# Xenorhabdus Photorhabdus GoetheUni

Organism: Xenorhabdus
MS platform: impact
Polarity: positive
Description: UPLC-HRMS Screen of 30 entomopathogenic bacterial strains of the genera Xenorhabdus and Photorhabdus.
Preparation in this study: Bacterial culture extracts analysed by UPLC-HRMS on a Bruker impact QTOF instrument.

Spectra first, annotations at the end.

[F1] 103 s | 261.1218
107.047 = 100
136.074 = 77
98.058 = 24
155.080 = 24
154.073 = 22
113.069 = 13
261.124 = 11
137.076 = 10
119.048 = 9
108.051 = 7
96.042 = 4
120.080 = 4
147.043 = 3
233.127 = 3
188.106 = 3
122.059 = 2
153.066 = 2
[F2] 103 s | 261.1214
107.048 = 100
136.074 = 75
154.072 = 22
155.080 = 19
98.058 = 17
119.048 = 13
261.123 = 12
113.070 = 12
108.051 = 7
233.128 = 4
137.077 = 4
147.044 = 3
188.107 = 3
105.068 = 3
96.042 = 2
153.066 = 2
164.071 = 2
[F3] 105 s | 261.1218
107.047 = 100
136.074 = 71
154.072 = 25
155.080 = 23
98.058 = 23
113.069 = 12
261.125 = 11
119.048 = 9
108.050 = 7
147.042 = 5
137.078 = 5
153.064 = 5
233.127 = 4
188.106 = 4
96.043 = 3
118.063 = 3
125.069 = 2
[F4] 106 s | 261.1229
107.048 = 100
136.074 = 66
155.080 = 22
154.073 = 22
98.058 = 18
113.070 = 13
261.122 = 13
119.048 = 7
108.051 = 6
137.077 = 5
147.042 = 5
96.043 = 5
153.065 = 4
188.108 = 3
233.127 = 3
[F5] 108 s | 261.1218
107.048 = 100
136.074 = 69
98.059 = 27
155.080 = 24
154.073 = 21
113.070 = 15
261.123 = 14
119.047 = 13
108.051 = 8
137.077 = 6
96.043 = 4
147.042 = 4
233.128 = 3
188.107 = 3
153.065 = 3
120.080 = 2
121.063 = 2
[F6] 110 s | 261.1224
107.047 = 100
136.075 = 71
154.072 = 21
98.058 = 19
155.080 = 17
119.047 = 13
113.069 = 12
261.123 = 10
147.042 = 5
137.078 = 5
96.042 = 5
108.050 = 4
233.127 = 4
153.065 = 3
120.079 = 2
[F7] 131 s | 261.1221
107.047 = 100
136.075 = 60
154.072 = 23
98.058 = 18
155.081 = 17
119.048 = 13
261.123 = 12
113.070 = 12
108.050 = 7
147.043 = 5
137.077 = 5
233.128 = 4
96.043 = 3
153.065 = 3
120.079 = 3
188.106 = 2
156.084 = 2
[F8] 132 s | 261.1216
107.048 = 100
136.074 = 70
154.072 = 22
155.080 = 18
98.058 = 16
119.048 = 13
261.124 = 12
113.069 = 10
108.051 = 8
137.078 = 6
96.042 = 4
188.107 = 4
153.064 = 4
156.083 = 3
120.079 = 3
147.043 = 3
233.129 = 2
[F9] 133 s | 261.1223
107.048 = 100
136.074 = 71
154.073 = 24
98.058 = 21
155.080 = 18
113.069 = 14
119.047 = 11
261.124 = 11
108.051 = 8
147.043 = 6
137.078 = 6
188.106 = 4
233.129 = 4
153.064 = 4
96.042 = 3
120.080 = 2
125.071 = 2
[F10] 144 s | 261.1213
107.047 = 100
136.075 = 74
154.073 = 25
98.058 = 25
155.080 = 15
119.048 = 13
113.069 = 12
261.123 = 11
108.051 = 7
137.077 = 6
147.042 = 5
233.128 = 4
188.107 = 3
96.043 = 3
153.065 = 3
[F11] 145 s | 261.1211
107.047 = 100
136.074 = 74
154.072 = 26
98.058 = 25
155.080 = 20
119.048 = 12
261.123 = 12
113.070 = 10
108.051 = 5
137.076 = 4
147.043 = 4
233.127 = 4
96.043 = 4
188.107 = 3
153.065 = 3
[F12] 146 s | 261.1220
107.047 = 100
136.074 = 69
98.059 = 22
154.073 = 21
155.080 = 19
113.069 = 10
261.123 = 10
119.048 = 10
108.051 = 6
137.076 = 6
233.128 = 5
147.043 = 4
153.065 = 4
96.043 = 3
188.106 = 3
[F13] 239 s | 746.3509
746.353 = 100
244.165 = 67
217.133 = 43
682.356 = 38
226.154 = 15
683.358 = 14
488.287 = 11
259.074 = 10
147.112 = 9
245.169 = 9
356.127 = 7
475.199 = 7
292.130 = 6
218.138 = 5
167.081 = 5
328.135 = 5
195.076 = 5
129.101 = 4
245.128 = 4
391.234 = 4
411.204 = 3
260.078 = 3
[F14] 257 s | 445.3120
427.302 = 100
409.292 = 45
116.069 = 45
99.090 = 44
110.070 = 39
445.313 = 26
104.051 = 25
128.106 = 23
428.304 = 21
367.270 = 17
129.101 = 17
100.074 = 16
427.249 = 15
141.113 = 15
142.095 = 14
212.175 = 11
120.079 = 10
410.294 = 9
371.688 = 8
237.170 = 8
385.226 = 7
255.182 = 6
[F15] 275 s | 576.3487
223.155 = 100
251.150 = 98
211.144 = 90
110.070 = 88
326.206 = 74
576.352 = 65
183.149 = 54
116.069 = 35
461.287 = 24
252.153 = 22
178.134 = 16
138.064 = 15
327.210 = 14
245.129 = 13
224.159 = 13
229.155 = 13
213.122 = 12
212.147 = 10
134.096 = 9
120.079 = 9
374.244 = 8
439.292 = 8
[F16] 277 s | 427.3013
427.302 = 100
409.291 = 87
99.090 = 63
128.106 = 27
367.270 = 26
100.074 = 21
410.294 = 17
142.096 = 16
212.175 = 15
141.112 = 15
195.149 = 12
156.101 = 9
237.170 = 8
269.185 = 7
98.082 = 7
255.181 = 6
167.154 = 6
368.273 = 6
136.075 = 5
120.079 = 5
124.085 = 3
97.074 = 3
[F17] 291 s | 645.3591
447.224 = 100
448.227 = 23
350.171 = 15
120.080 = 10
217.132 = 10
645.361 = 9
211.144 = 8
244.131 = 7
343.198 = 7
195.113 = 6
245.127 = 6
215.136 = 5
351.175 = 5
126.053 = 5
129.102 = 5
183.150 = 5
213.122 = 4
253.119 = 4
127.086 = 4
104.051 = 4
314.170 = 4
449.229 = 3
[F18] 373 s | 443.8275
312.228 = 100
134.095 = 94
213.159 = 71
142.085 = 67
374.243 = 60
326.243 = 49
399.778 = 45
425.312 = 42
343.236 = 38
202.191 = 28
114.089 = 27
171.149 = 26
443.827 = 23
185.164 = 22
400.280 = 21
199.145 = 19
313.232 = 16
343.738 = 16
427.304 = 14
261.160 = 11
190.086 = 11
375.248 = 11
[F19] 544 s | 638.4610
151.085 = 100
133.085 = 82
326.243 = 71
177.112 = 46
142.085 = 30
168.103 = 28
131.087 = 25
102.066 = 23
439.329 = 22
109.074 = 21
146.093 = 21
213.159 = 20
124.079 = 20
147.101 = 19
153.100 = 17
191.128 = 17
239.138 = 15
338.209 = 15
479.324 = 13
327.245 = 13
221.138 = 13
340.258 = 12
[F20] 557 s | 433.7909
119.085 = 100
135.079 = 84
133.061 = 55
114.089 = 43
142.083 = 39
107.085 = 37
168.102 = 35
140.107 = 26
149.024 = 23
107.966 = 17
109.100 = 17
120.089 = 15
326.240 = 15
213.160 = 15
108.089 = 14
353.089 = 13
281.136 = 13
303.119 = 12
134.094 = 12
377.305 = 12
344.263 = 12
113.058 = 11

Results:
F1 (261.1218): [M+H]+ of cyclo(tyrosyl-prolyl) (C14H16N2O3); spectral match. O=C1NC(Cc2ccc(O)cc2)C(=O)N2CCCC12. (Organic acids and derivatives / Carboxylic acids and derivatives).
Fragment ions: 96.042 C5H6NO+; 98.058 C5H8NO+; 107.047 C7H7O+ hydroxybenzyl; 113.069 C5H9N2O+; 119.048 C8H7O+; 122.059 C7H8NO+; 136.074 C8H10NO+ tyrosine immonium; 147.043 C9H7O2+; 153.066 C7H9N2O2+ from *C1NC(=O)C2CCCN2C1=O; 155.080 C7H11N2O2+ from *C1NC(=O)C2CCCN2C1=O; 188.106 C12H14NO+ loss of C2H3NO2; 233.127 C13H17N2O2+ loss of CO
F2 (261.1214): Level 2: cyclo(tyrosyl-prolyl) | C14H16N2O3 | [M+H]+ | O=C1NC(Cc2ccc(O)cc2)C(=O)N2CCCC12. Compound class: Organic acids and derivatives > Carboxylic acids and derivatives.
Fragment ions: 96.042 C5H6NO+; 98.058 C5H8NO+; 107.048 C7H7O+ hydroxybenzyl; 113.070 C5H9N2O+; 119.048 C8H7O+; 136.074 C8H10NO+ tyrosine immonium; 147.044 C9H7O2+; 153.066 C7H9N2O2+ from *C1NC(=O)C2CCCN2C1=O; 155.080 C7H11N2O2+ from *C1NC(=O)C2CCCN2C1=O; 164.071 C9H10NO2+ loss of C5H7NO; 188.107 C12H14NO+ loss of C2H3NO2; 233.128 C13H17N2O2+ loss of CO; 261.123 C14H17N2O3+ (precursor)
F3 (261.1218): Level 2: cyclo(tyrosyl-prolyl) | C14H16N2O3 | [M+H]+ | O=C1NC(Cc2ccc(O)cc2)C(=O)N2CCCC12. Compound class: Carboxylic acids and derivatives.
Fragment ions: 96.043 C5H6NO+; 98.058 C5H8NO+; 107.047 C7H7O+ hydroxybenzyl; 113.069 C5H9N2O+; 118.063 C8H8N+; 119.048 C8H7O+; 125.069 C6H9N2O+; 136.074 C8H10NO+ tyrosine immonium; 147.042 C9H7O2+; 153.064 C7H9N2O2+ from *C1NC(=O)C2CCCN2C1=O; 155.080 C7H11N2O2+ from *C1NC(=O)C2CCCN2C1=O; 188.106 C12H14NO+ loss of C2H3NO2; 233.127 C13H17N2O2+ loss of CO
F4 (261.1229): [M+H]+ of cyclo(tyrosyl-prolyl) (C14H16N2O3); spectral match. O=C1NC(Cc2ccc(O)cc2)C(=O)N2CCCC12. Belongs to Carboxylic acids and derivatives.
Fragment ions: 98.058 C5H8NO+; 107.048 C7H7O+ hydroxybenzyl; 113.070 C5H9N2O+; 119.048 C8H7O+; 136.074 C8H10NO+ tyrosine immonium; 147.042 C9H7O2+; 153.065 C7H9N2O2+ from *C1NC(=O)C2CCCN2C1=O; 155.080 C7H11N2O2+ from *C1NC(=O)C2CCCN2C1=O; 233.127 C13H17N2O2+ loss of CO; 261.122 C14H17N2O3+ (precursor)
F5 (261.1218): Level 2: cyclo(tyrosyl-prolyl) | C14H16N2O3 | [M+H]+ | O=C1NC(Cc2ccc(O)cc2)C(=O)N2CCCC12. Belongs to Carboxylic acids and derivatives.
Fragment ions: 98.059 C5H8NO+; 107.048 C7H7O+ hydroxybenzyl; 113.070 C5H9N2O+; 119.047 C8H7O+; 136.074 C8H10NO+ tyrosine immonium; 147.042 C9H7O2+; 153.065 C7H9N2O2+ from *C1NC(=O)C2CCCN2C1=O; 155.080 C7H11N2O2+ from *C1NC(=O)C2CCCN2C1=O; 188.107 C12H14NO+ loss of C2H3NO2; 233.128 C13H17N2O2+ loss of CO; 261.123 C14H17N2O3+ (precursor)
F6 (261.1224): [M+H]+ of cyclo(tyrosyl-prolyl) (C14H16N2O3); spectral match. O=C1NC(Cc2ccc(O)cc2)C(=O)N2CCCC12. Belongs to Carboxylic acids and derivatives.
Fragment ions: 96.042 C5H6NO+; 98.058 C5H8NO+; 107.047 C7H7O+ hydroxybenzyl; 113.069 C5H9N2O+; 119.047 C8H7O+; 136.075 C8H10NO+ tyrosine immonium; 147.042 C9H7O2+; 153.065 C7H9N2O2+ from *C1NC(=O)C2CCCN2C1=O; 155.080 C7H11N2O2+ from *C1NC(=O)C2CCCN2C1=O; 233.127 C13H17N2O2+ loss of CO; 261.123 C14H17N2O3+ (precursor)
F7 (261.1221): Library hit: cyclo(tyrosyl-prolyl); C14H16N2O3; [M+H]+; O=C1NC(Cc2ccc(O)cc2)C(=O)N2CCCC12. Compound class: Carboxylic acids and derivatives.
Fragment ions: 98.058 C5H8NO+; 107.047 C7H7O+ hydroxybenzyl; 113.070 C5H9N2O+; 119.048 C8H7O+; 136.075 C8H10NO+ tyrosine immonium; 147.043 C9H7O2+; 153.065 C7H9N2O2+ from *C1NC(=O)C2CCCN2C1=O; 155.081 C7H11N2O2+ from *C1NC(=O)C2CCCN2C1=O; 188.106 C12H14NO+ loss of C2H3NO2; 233.128 C13H17N2O2+ loss of CO; 261.123 C14H17N2O3+ (precursor)
F8 (261.1216): [M+H]+ of cyclo(tyrosyl-prolyl) (C14H16N2O3); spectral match. O=C1NC(Cc2ccc(O)cc2)C(=O)N2CCCC12. Compound class: Organic acids and derivatives > Carboxylic acids and derivatives.
Fragment ions: 98.058 C5H8NO+; 107.048 C7H7O+ hydroxybenzyl; 113.069 C5H9N2O+; 119.048 C8H7O+; 136.074 C8H10NO+ tyrosine immonium; 147.043 C9H7O2+; 153.064 C7H9N2O2+ from *C1NC(=O)C2CCCN2C1=O; 155.080 C7H11N2O2+ from *C1NC(=O)C2CCCN2C1=O; 188.107 C12H14NO+ loss of C2H3NO2; 233.129 C13H17N2O2+ loss of CO; 261.124 C14H17N2O3+ (precursor)
F9 (261.1223): Putatively cyclo(tyrosyl-prolyl) (C14H16N2O3, [M+H]+): O=C1NC(Cc2ccc(O)cc2)C(=O)N2CCCC12. Class: Carboxylic acids and derivatives.
Fragment ions: 98.058 C5H8NO+; 107.048 C7H7O+ hydroxybenzyl; 113.069 C5H9N2O+; 119.047 C8H7O+; 125.071 C6H9N2O+; 136.074 C8H10NO+ tyrosine immonium; 147.043 C9H7O2+; 153.064 C7H9N2O2+ from *C1NC(=O)C2CCCN2C1=O; 155.080 C7H11N2O2+ from *C1NC(=O)C2CCCN2C1=O; 188.106 C12H14NO+ loss of C2H3NO2; 261.124 C14H17N2O3+ (precursor)
F10 (261.1213): Neutral formula C14H16N2O3 ([M+H]+); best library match cyclo(tyrosyl-prolyl), SMILES O=C1NC(Cc2ccc(O)cc2)C(=O)N2CCCC12. Compound class: Organic acids and derivatives / Carboxylic acids and derivatives.
Fragment ions: 98.058 C5H8NO+; 107.047 C7H7O+ hydroxybenzyl; 113.069 C5H9N2O+; 119.048 C8H7O+; 136.075 C8H10NO+ tyrosine immonium; 147.042 C9H7O2+; 153.065 C7H9N2O2+ from *C1NC(=O)C2CCCN2C1=O; 155.080 C7H11N2O2+ from *C1NC(=O)C2CCCN2C1=O; 188.107 C12H14NO+ loss of C2H3NO2; 233.128 C13H17N2O2+ loss of CO; 261.123 C14H17N2O3+ (precursor)
F11 (261.1211): Level 2: cyclo(tyrosyl-prolyl) | C14H16N2O3 | [M+H]+ | O=C1NC(Cc2ccc(O)cc2)C(=O)N2CCCC12. Belongs to Organic acids and derivatives / Carboxylic acids and derivatives.
Fragment ions: 98.058 C5H8NO+; 107.047 C7H7O+ hydroxybenzyl; 113.070 C5H9N2O+; 119.048 C8H7O+; 136.074 C8H10NO+ tyrosine immonium; 147.043 C9H7O2+; 153.065 C7H9N2O2+ from *C1NC(=O)C2CCCN2C1=O; 155.080 C7H11N2O2+ from *C1NC(=O)C2CCCN2C1=O; 188.107 C12H14NO+ loss of C2H3NO2; 233.127 C13H17N2O2+ loss of CO; 261.123 C14H17N2O3+ (precursor)
F12 (261.1220): [M+H]+, C14H16N2O3, O=C1NC(Cc2ccc(O)cc2)C(=O)N2CCCC12, cyclo(tyrosyl-prolyl) [level 2]. Belongs to Carboxylic acids and derivatives.
Fragment ions: 98.059 C5H8NO+; 107.047 C7H7O+ hydroxybenzyl; 113.069 C5H9N2O+; 119.048 C8H7O+; 136.074 C8H10NO+ tyrosine immonium; 147.043 C9H7O2+; 153.065 C7H9N2O2+ from *C1NC(=O)C2CCCN2C1=O; 155.080 C7H11N2O2+ from *C1NC(=O)C2CCCN2C1=O; 188.106 C12H14NO+ loss of C2H3NO2; 233.128 C13H17N2O2+ loss of CO; 261.123 C14H17N2O3+ (precursor)
F13 (746.3509): Likely formula C35H51N7O9S ([M+H]+, ion C35H52N7O9S+). Likely class: Polypeptides.
Fragment ions: 129.101 C6H13N2O+; 147.112 C6H15N2O2+; 746.353 C35H52N7O9S+ (precursor)
Chance of each structure for C35H51N7O9S [M+H]+: CS(=O)CCC(NC(=O)C1CCC(=O)N1)C(=O)N1CCCC1C(=O)NC(Cc1ccccc1)C(=O)N1CCCC1C(=O)NC(CCCCN)C(=O)O (in silico), p=20%; other, p=80%
F14 (445.3120): The ion is C20H41N6O5+. This ion alone may not settle the call.
Fragment ions: 99.090 C5H11N2+; 100.074 C5H10NO+; 110.070 C5H8N3+; 116.069 C5H10NO2+; 120.079 C8H10N+; 128.106 C7H14NO+; 129.101 C6H13N2O+; 141.113 C6H13N4+; 142.095 C6H12N3O+; 367.270 C19H35N4O3+ loss of CH6N2O2; 409.292 C20H37N6O3+ loss of 2 H2O; 427.302 C20H39N6O4+ loss of H2O; 445.313 C20H41N6O5+ (precursor)
F15 (576.3487): Likely formula C28H45N7O6 ([M+H]+, ion C28H46N7O6+). Likely class: Polypeptides.
Fragment ions: 110.070 C5H8N3+; 116.069 C5H10NO2+; 120.079 C8H10N+; 134.096 C9H12N+; 138.064 C6H8N3O+; 183.149 C10H19N2O+; 213.122 C10H17N2O3+; 576.352 C28H46N7O6+ (precursor)
Chance of each structure for C28H45N7O6 [M+H]+: CC(C)CC(NC(=O)C1CCCN1C(=O)C(CC(C)C)NC(=O)C(N)Cc1cnc[nH]1)C(=O)N1CCCC1C(=O)O, p=13%; CCC(C)C(NC(=O)C1CCCN1C(=O)C(NC(=O)C(N)Cc1cnc[nH]1)C(C)CC)C(=O)N1CCCC1C(=O)O (in silico), p=4%; CCC(C)C(NC(=O)C(N)Cc1cnc[nH]1)C(=O)N1CCCC1C(=O)NC(CC(C)C)C(=O)N1CCCC1C(=O)O (in silico), p=3%; other, p=80%
F16 (427.3013): C20H38N6O4, [M+H]+: leupeptin or an isomer (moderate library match). CC(=O)NC(CC(C)C)C(=O)NC(CC(C)C)C(=O)NC(C=O)CCCN=C(N)N. Compound class: Organic acids and derivatives > Carboxylic acids and derivatives.
Fragment ions: 99.090 C5H11N2+; 100.074 C5H10NO+; 128.106 C7H14NO+; 141.112 C6H13N4+; 142.096 C6H12N3O+; 156.101 C8H14NO2+; 167.154 C10H19N2+; 195.149 C11H19N2O+; 237.170 C12H21N4O+; 367.270 C19H35N4O3+ loss of CH4N2O; 409.291 C20H37N6O3+ loss of H2O; 427.302 C20H39N6O4+ (precursor)
F17 (645.3591): Likely formula C32H48N6O8 ([M+H]+, ion C32H49N6O8+). Likely class: Polypeptides.
Fragment ions: 120.080 C8H10N+; 126.053 C6H8NO2+; 129.102 C6H13N2O+; 213.122 C10H17N2O3+; 215.136 C10H19N2O3+; 217.132 C13H17N2O+; 244.131 C15H18NO2+; 245.127 C14H17N2O2+; 447.224 C22H31N4O6+; 645.361 C32H49N6O8+ (precursor)
Chance of each structure for C32H48N6O8 [M+H]+: CC(C)C(N)C(=O)NC(C(=O)N1CCCC1C(=O)N1CCCC1C(=O)NC(Cc1ccccc1)C(=O)NC(CO)C(=O)O)C(C)C (in silico), p=9%; CCC(N)C(=O)NC(C(=O)N1CCCC1C(=O)N1CCCC1C(=O)NC(Cc1ccccc1)C(=O)NC(CO)C(=O)O)C(C)CC (in silico), p=5%; other, p=86%
F18 (443.8275): Unknown.
F19 (638.4610): Not annotated.
F20 (433.7909): Unknown.
